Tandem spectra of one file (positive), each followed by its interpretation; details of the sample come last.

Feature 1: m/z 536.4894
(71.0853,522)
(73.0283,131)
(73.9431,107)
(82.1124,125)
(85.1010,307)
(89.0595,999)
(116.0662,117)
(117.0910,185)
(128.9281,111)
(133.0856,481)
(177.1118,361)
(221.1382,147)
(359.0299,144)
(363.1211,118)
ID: C30H66NO6+; most likely C30H62O6 as [M+NH4]+. No structure assigned. Class: Organooxygen compounds. (p = 0.91). Observed at 5.1 min. Collision energy 35.
Assigned peaks: 117.0910 C6H13O2+ | 85.1010 C6H13+ | 73.0283 C3H5O2+ | 71.0853 C5H11+
Structure candidates for C30H62O6 [M+NH4]+, most likely first: 17% CCCCCCCCCCCCCCCCCCCCOCCOCCOCCOCCOCCO (in silico) | 83% none of these

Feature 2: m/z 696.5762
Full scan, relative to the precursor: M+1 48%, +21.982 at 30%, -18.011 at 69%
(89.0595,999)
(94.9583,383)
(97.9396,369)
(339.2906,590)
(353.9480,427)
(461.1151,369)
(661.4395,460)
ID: No annotation. Observed at 5.2 min. Collision energy 35.

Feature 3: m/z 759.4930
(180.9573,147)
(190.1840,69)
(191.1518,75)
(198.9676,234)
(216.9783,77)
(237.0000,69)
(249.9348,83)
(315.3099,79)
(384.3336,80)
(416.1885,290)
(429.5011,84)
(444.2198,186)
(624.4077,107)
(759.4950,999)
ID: Not annotated. Observed at 5.2 min. Collision energy 35.

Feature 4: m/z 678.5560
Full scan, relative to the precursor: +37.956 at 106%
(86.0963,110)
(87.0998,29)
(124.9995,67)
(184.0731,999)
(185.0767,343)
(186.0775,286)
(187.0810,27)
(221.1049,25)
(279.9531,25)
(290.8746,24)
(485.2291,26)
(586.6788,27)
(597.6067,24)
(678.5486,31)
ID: Unassigned. Observed at 5.3 min. Collision energy 35.

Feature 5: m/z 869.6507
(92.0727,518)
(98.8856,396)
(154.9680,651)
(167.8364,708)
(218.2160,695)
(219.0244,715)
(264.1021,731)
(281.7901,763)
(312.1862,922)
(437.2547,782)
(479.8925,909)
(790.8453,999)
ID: Unassigned. Observed at 5.3 min. Collision energy 35.

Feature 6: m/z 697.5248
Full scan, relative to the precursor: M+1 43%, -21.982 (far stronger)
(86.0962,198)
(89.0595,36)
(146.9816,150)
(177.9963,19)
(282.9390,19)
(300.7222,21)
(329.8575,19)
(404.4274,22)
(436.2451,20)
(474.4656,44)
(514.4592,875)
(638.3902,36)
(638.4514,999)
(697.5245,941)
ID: Lipid SM 32:1;O2 (C37H75N2O6P, [M+Na]+); chains and positions are not fixed. (p = 0.95). Observed at 5.3 min. Collision energy 35.
Assigned peaks: 697.5245 C37H75N2NaO6P+ precursor | 638.4514 C34H66NNaO6P+ (loss of C3H9N) | 474.4656 C32H60NO+ | 146.9816 C2H5NaO4P+ | 86.0962 C5H12N+

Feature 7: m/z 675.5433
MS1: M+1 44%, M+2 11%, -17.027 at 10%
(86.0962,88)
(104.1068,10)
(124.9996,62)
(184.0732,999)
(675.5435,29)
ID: C37H76N2O6P+; most likely C37H75N2O6P as [M+H]+. No structure assigned. (p = 0.96). Observed at 5.3 min. Collision energy 35.
Assigned peaks: 675.5435 C37H76N2O6P+ precursor | 184.0732 C5H15NO4P+ | 124.9996 C2H6O4P+ | 86.0962 C5H12N+

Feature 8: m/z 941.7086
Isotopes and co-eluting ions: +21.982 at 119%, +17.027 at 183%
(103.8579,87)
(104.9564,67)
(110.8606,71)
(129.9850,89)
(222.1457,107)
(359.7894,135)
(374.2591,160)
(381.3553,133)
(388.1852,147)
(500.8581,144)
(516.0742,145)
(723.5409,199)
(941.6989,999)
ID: No annotation. Observed at 5.4 min. Collision energy 35.

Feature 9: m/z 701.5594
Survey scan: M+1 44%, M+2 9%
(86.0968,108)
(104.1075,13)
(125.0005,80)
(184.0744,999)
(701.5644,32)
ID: Lipid SM 34:2;O2 (C39H77N2O6P, [M+H]+); chains and positions are not fixed. (p = 0.97). Observed at 5.4 min. Collision energy 35.
Assigned peaks: 701.5644 C39H78N2O6P+ precursor | 184.0744 C12H10NO+ | 125.0005 C2H6O4P+ | 86.0968 C5H12N+

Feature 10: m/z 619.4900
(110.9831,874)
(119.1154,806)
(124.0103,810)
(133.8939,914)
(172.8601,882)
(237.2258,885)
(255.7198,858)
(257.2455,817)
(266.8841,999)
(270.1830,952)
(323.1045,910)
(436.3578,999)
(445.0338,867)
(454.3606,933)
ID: Unknown. Observed at 5.5 min. Collision energy 35.

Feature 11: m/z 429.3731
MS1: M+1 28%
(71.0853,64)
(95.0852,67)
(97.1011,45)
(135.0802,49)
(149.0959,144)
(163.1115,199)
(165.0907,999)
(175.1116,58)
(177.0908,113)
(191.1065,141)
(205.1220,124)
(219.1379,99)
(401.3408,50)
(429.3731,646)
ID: Composition C29H49O2+; not identified further. Class: Prenol lipids. (p = 0.99). Observed at 5.6 min. Collision energy 35.
Assigned peaks: 429.3731 C29H49O2+ precursor | 401.3408 C27H45O2+ (loss of C2H4) | 219.1379 C14H19O2+ | 205.1220 C13H17O2+ | 191.1065 C12H15O2+ | 177.0908 C11H13O2+ | 175.1116 C12H15O+ | 165.0907 C10H13O2+ | 163.1115 C11H15O+ | 149.0959 C10H13O+ | 135.0802 C9H11O+ | 97.1011 C7H13+ | 95.0852 C7H11+ | 71.0853 C5H11+

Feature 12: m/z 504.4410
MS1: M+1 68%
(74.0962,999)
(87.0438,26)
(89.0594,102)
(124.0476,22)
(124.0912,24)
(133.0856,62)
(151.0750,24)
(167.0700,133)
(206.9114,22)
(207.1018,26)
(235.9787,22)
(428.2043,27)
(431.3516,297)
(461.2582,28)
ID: Level 4: C32H58NO3+. Observed at 5.6 min. Collision energy 35.
Assigned peaks: 431.3516 C28H47O3+ (loss of C4H11N) | 167.0700 C9H11O3+ | 74.0962 C4H12N+

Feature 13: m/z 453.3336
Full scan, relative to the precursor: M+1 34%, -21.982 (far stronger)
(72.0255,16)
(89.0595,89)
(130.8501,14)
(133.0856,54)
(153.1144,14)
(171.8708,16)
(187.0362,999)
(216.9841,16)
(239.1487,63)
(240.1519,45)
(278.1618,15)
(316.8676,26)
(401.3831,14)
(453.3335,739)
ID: Composition C28H46NaO3+; not identified further. This ion alone may not settle the call. (p = 0.95). Observed at 5.6 min. Collision energy 35.
Assigned peaks: 453.3335 C28H46NaO3+ precursor | 187.0362 C9H8NaO3+

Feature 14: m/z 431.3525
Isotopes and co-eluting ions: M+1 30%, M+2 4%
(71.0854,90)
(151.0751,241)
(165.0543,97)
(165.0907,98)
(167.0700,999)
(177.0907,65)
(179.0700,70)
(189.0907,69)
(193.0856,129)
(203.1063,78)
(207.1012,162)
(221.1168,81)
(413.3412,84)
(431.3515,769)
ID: Composition C28H47O3+; not identified further. Class: Prenol lipids. (p = 0.99). Observed at 5.6 min. Collision energy 35.
Assigned peaks: 431.3515 C28H47O3+ precursor | 413.3412 C28H45O2+ (loss of H2O) | 221.1168 C13H17O3+ | 207.1012 C12H15O3+ | 203.1063 C13H15O2+ | 193.0856 C11H13O3+ | 189.0907 C12H13O2+ | 179.0700 C10H11O3+ | 177.0907 C11H13O2+ | 167.0700 C9H11O3+ | 165.0907 C10H13O2+ | 165.0543 C9H9O3+ | 151.0751 C9H11O2+ | 71.0854 C5H11+

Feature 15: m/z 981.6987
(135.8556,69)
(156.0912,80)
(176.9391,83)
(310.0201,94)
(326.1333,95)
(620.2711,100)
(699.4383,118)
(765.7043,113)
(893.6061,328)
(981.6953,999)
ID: Unassigned. Observed at 5.6 min. Collision energy 35.

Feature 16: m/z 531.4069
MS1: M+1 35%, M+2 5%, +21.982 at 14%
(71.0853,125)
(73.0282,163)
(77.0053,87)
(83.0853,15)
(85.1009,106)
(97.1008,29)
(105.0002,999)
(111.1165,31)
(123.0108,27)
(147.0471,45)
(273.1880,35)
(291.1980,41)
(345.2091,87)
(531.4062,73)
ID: [M+H]+ of C30H58O5S; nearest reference CCCCCCCCCCCCOC(=O)CCSCCC(=O)OCCCCCCC(O)CCCCC, or a close isomer. The spectrum does not place double bonds or branches. Belongs to Organic acids and derivatives > Carboxylic acids and derivatives. Observed at 5.7 min. Collision energy 35.
Assigned peaks: 531.4062 C30H59O5S+ precursor | 345.2091 C18H33O4S+ | 291.1980 C15H31O3S+ | 273.1880 C15H29O2S+ | 123.0108 C3H7O3S+ | 111.1165 C8H15+ | 105.0002 C3H5O2S+ | 97.1008 C7H13+ | 85.1009 C6H13+ | 83.0853 C6H11+ | 77.0053 C2H5OS+ | 73.0282 C3H5O2+ | 71.0853 C5H11+

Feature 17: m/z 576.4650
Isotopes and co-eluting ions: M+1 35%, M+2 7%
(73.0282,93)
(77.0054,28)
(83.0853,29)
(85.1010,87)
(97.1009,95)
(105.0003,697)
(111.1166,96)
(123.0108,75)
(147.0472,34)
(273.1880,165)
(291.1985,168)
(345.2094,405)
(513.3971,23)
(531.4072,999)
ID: C32H66NO5S+; most likely C32H62O5S as [M+NH4]+. No structure assigned. Class: Carboxylic acids and derivatives. (p = 0.94). Observed at 5.7 min. Collision energy 35.
Assigned peaks: 531.4072 C30H59O5S+ (loss of C2H7N) | 291.1985 C15H31O3S+ | 273.1880 C15H29O2S+ | 123.0108 C3H7O3S+ | 111.1166 C8H15+ | 105.0003 C3H5O2S+ | 97.1009 C7H13+ | 85.1010 C6H13+ | 73.0282 C3H5O2+

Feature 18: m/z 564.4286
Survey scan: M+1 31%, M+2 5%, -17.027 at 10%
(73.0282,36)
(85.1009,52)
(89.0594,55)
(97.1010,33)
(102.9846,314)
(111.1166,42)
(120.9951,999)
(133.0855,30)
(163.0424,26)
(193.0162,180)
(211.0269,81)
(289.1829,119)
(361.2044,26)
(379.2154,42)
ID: Composition C30H62NO6S+; not identified further. (p = 0.92). Observed at 5.7 min. Collision energy 35.
Assigned peaks: 379.2154 C18H35O6S+ | 289.1829 C15H29O3S+ | 211.0269 C6H11O6S+ | 193.0162 C6H9O5S+ | 120.9951 C3H5O3S+ | 111.1166 C8H15+ | 102.9846 C3H3O2S+ | 85.1009 C6H13+

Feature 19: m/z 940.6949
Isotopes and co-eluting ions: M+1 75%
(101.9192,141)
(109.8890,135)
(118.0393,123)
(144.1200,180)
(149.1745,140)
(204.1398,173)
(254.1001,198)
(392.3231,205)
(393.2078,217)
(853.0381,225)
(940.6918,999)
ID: No confident match or formula. Observed at 5.8 min. Collision energy 35.

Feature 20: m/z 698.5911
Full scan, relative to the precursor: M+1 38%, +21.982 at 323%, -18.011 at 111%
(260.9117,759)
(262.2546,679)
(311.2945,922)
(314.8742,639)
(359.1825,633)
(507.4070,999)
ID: No confident match or formula. Observed at 6.0 min. Collision energy 35.

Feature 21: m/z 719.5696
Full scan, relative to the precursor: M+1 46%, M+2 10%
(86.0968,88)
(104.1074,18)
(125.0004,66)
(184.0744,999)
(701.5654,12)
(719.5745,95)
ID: C39H80N2O7P+; most likely C39H79N2O7P as [M+H]+. No structure assigned. (p = 0.91). Observed at 6.1 min. Collision energy 35.
Assigned peaks: 719.5745 C39H80N2O7P+ precursor | 184.0744 C12H10NO+ | 125.0004 C2H6O4P+ | 86.0968 C5H12N+

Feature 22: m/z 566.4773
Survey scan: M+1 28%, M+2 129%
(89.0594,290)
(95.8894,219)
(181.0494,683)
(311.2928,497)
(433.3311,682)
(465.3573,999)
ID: C34H64NO5+; most likely C34H60O5 as [M+NH4]+. No structure assigned. (p = 0.92). Observed at 6.1 min. Collision energy 35.
Assigned peaks: 465.3573 C28H49O5+ | 311.2928 C20H39O2+ | 181.0494 C9H9O4+

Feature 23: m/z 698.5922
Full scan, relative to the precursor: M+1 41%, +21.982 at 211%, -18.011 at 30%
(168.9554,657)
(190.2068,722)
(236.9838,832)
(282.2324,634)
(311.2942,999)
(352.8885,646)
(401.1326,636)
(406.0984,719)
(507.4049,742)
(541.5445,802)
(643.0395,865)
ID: Unassigned. Observed at 6.1 min. Collision energy 35.

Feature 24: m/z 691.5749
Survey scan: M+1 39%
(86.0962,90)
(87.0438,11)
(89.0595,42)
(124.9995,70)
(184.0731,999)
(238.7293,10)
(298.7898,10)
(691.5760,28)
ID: SM 33:0;O2, C38H79N2O6P, [M+H]+; sphingomyelin by its class-specific fragments. Observed at 6.3 min. Collision energy 35.
Assigned peaks: 691.5760 C38H80N2O6P+ precursor | 184.0731 C5H15NO4P+ | 124.9995 C2H6O4P+ | 86.0962 C5H12N+

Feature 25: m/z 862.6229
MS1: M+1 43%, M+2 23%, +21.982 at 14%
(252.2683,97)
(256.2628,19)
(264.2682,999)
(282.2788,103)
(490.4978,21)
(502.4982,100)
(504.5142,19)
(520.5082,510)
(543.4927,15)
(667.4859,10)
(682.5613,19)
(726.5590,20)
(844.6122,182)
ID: C46H87NO13, seen as [M+H]+: Hex2Cer 18:1;O2/16:0. Double-bond positions are not determined. Class: dihexosylceramide. Observed at 6.4 min. Collision energy 35.
Assigned peaks: 682.5613 C40H76NO7+ | 520.5082 C34H66NO2+ | 504.5142 C34H66NO+ | 502.4982 C34H64NO+ | 490.4978 C33H64NO+ | 282.2788 C18H36NO+ | 264.2682 C18H34N+ | 256.2628 C16H34NO+ | 252.2683 C17H34N+

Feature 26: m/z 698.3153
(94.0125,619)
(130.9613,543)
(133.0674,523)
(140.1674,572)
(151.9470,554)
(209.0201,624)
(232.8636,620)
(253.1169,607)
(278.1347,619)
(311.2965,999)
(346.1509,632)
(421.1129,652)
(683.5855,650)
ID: Unknown. Observed at 6.4 min. Collision energy 35.

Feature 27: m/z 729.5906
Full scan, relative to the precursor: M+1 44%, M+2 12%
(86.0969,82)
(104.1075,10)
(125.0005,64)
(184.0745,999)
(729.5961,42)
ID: Lipid SM 36:2;O2 (C41H81N2O6P, [M+H]+); chains and positions are not fixed. (p = 0.97). Observed at 6.6 min. Collision energy 35.
Assigned peaks: 729.5961 C41H82N2O6P+ precursor | 184.0745 C12H10NO+ | 86.0969 C5H12N+

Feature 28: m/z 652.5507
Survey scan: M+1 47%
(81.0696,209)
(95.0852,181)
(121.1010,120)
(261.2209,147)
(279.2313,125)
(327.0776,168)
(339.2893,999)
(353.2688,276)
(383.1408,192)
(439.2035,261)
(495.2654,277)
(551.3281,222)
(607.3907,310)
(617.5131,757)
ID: triacylglycerol; TG 36:2; C39H70O6; [M+NH4]+. Only the total of carbons and double bonds is known. Observed at 6.6 min. Collision energy 35.
Assigned peaks: 617.5131 C39H69O5+ (loss of H2O + NH3) | 353.2688 C21H37O4+ | 339.2893 C21H39O3+ | 279.2313 C18H31O2+ | 261.2209 C18H29O+ | 121.1010 C9H13+ | 95.0852 C7H11+ | 81.0696 C6H9+

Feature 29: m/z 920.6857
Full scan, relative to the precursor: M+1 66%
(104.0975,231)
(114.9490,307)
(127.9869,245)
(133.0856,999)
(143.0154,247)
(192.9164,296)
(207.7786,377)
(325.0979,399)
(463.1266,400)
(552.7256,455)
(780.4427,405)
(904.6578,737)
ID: No confident match or formula. Observed at 6.7 min. Collision energy 35.

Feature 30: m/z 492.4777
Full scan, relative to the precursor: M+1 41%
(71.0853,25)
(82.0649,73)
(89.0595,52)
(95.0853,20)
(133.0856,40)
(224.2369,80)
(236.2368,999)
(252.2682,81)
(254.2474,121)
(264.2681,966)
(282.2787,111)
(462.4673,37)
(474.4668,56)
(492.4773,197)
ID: Composition C32H62NO2+; not identified further. Class: Sphingolipids. (p = 1.00). Observed at 6.7 min. Collision energy 35.
Assigned peaks: 492.4773 C32H62NO2+ precursor | 474.4668 C32H60NO+ (loss of H2O) | 282.2787 C18H36NO+ | 264.2681 C18H34N+ | 254.2474 C16H32NO+ | 252.2682 C17H34N+ | 236.2368 C16H30N+ | 224.2369 C15H30N+ | 82.0649 C5H8N+

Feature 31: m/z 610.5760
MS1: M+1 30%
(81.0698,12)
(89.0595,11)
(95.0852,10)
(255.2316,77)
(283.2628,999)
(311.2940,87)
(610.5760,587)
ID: Best ion formula, uncertain: C38H76NO4+. (p = 0.82). Observed at 6.8 min. Collision energy 35.
Assigned peaks: 610.5760 C38H76NO4+ precursor | 311.2940 C20H39O2+ | 283.2628 C18H35O2+ | 255.2316 C16H31O2+

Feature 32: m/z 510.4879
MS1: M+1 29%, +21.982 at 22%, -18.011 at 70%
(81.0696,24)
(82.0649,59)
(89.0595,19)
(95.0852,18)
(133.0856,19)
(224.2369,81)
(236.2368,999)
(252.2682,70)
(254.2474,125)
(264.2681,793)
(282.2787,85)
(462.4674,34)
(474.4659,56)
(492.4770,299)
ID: Level 3: Cer 32:1;O2 | C32H63NO3 | [M+H]+. Sum composition; the individual chains are not resolved. Observed at 6.8 min. Collision energy 35.
Assigned peaks: 492.4770 C32H62NO2+ (loss of H2O) | 474.4659 C32H60NO+ (loss of 2 H2O) | 282.2787 C18H36NO+ | 264.2681 C18H34N+ | 254.2474 C16H32NO+ | 252.2682 C17H34N+ | 236.2368 C16H30N+ | 224.2369 C15H30N+ | 82.0649 C5H8N+

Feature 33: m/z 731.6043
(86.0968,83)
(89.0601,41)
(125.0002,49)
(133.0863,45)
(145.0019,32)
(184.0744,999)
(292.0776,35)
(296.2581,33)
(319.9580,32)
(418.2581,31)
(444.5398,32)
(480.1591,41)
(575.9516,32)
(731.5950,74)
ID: Composition C41H84N2O6P+; not identified further. Class: Sphingolipids. (p = 1.00). Observed at 6.8 min. Collision energy 35.
Assigned peaks: 184.0744 C12H10NO+ | 125.0002 C2H6O4P+ | 86.0968 C5H12N+

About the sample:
Organism or sample type: Homo sapiens
Mass spectrometer: Obitrap ID-X Tribrid
Sample metadata: time: 2-10 days (fresh, pre-placement); clinical group: deceased body donor; method: reversed-phase C18, positive ESI, lipidomics; decomposition stage: Fresh; material: tibial bone
Data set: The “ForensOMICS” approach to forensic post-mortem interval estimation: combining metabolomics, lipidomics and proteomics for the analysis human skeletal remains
